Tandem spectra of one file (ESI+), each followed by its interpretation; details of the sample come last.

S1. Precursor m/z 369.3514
Large [15-100%]: [369.351 [precursor] 147.117 [C11H15+] 161.132 [C12H17+] 95.086 [C7H11+] 81.070 [C6H9+] 109.101 [C8H13+]]
Small [0-15%]: [135.117 [C10H15+] 105.070 [C8H9+] 69.071 [C5H9+] 107.086 [C8H11+] 93.070 [C7H9+] 119.086 [C9H11+] 67.055 [C5H7+] 83.086 [C6H11+]]
Assignment: Ion formula C27H45+; adduct and structure open. (p = 1.00). Elutes at 5.3 min.
Ranked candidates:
  Cholestan-3-One, CC(C)CCCC(C)C1CCC2C3CCC4CC(=O)CCC4(C)C3CCC12C as [M+H-H2O]+: 0.18
  5-beta-cholestan-3-beta,6-beta-diol, CC(C)CCCC(C)C1CCC2C3CC(O)C4CC(O)CCC4(C)C3CCC12C as [M+H-2H2O]+: 0.07
  5beta-cholestane-3alpha,7alpha-diol, CC(C)CCCC(C)C1CCC2C3C(O)CC4CC(O)CCC4(C)C3CCC12C as [M+H-2H2O]+: 0.06
  5alpha-Hydroxycholesterol, CC(C)CCCC(C)C1CCC2C3CCC4(O)CC(O)CCC4(C)C3CCC12C as [M+H-2H2O]+: 0.06
  CC(C)CCCC(C)C1CCC2C3CCC4CC(O)CC(O)C4(C)C3CCC12C as [M+H-2H2O]+: 0.05
  not listed: 0.58

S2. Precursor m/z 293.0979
Large [15-100%]: [160.060 [C6H10NO4+ (piece *CCN(CC(=O)O)CC(=O)O)] 132.066 [C5H10NO3+] 293.098 [precursor] 86.061 [C4H8NO+]]
Small [0-15%]: [114.055 [C5H8NO2+] 88.040 [C3H6NO2+] 74.061 [C3H8NO+] 102.055 [C4H8NO2+] 60.045 [C2H6NO+] 56.050 [C3H6N+] 247.092]
Assignment: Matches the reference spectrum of EDTA. Formula C10H16N2O8, ion [M+H]+, structure O=C(O)CN(CCN(CC(=O)O)CC(=O)O)CC(=O)O. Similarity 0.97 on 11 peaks. Elutes at 5.4 min.

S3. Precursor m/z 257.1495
Large [15-100%]: [130.050 [C5H8NO3+] 257.149 [precursor] 84.045 [C4H6NO+] 147.076 [C5H11N2O3+] 83.086 [C6H11+] 129.066 [C5H9N2O2+] 111.081 [C7H11O+] 55.055 [C4H7+] 240.123]
Small [0-15%]: [128.107 [C7H14NO+] 101.071 [C4H9N2O+] 83.061 [C4H7N2+] 69.071 [C5H9+]]
Assignment: Ion C12H21N2O4+, likely [M+H]+ of C12H20N2O4; structure open. (p = 0.74). Elutes at 5.4 min.
Ranked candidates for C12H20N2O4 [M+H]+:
  N(2)-[(2E)-3-methylhex-2-enoyl]-glutamine, CCCC(C)=CC(=O)NC(CCC(N)=O)C(=O)O: 0.17
  5-amino-2-(hept-2-enoylamino)-5-oxopentanoic acid, CCCCC=CC(=O)NC(CCC(N)=O)C(=O)O (in silico): 0.06
  not listed: 0.77

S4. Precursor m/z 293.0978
Large [15-100%]: [160.060 [C6H10NO4+ (piece *CCN(CC(=O)O)CC(=O)O)] 132.066 [C5H10NO3+] 293.097 [precursor] 160.973 86.061 [C4H8NO+]]
Small [0-15%]: [114.055 [C5H8NO2+] 74.061 [C3H8NO+] 88.040 [C3H6NO2+] 102.055 [C4H8NO2+] 60.045 [C2H6NO+] 56.050 [C3H6N+] 145.065 247.092]
Assignment: [M+H]+ of EDTA (C10H16N2O8); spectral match. O=C(O)CN(CCN(CC(=O)O)CC(=O)O)CC(=O)O. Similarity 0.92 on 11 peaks. Elutes at 5.3 min.

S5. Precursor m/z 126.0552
Large [15-100%]: [80.050 [C5H6N+ (loss of CH2O2)] 126.055 [precursor] 108.045 [C6H6NO+ (loss of H2O)]]
Small [0-15%]: [84.960]
Assignment: Ion formula C6H8NO2+; adduct and structure open. (p = 1.00). Elutes at 5.3 min.

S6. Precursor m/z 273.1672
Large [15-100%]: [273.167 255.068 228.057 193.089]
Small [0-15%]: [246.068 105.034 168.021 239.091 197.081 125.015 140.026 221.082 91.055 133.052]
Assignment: Unassigned. Elutes at 5.4 min.

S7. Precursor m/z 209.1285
Large [15-100%]: [153.139 [C9H17N2+ (loss of C2O2)] 181.133 [C10H17N2O+ (loss of CO)] 124.112 [C8H14N+ (loss of C3H3NO2)] 209.129 [precursor]]
Small [0-15%]: [126.128 [C8H16N+ (loss of C3HNO2)] 114.055 [C5H8NO2+ (loss of C6H9N)] 125.071 [C6H9N2O+ (loss of C5H8O)] 68.050 [C4H6N+] 111.092 [C6H11N2+ (loss of C5H6O2)] 69.071 [C5H9+] 163.123 [C10H15N2+ (loss of CH2O2)] 70.066 [C4H8N+] 113.071 [C5H9N2O+ (loss of C6H8O)] 84.081]
Assignment: Ion formula C11H17N2O2+; adduct and structure open. (p = 0.94). Elutes at 5.3 min.

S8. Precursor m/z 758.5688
Large [15-100%]: [184.073 [C5H15NO4P+] 758.568 [precursor] 86.097 [C5H12N+] 125.000 [C2H6O4P+]]
Small [0-15%]: [60.082 [C3H10N+] 71.074]
Assignment: Lipid: PC 34:2 (C42H80NO8P, [M+H]+). Elutes at 5.3 min.

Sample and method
Sample origin: Homo sapiens
MS platform: Q Exactive Plus
Study design: Demo dataset from two patients with COVID-19, prepared for a feature-based molecular networking workshop.
Clinical group: COVID-19
Title: R COV01 Demo Datasets Workshop GNPS FBMN Patients 17 and 18
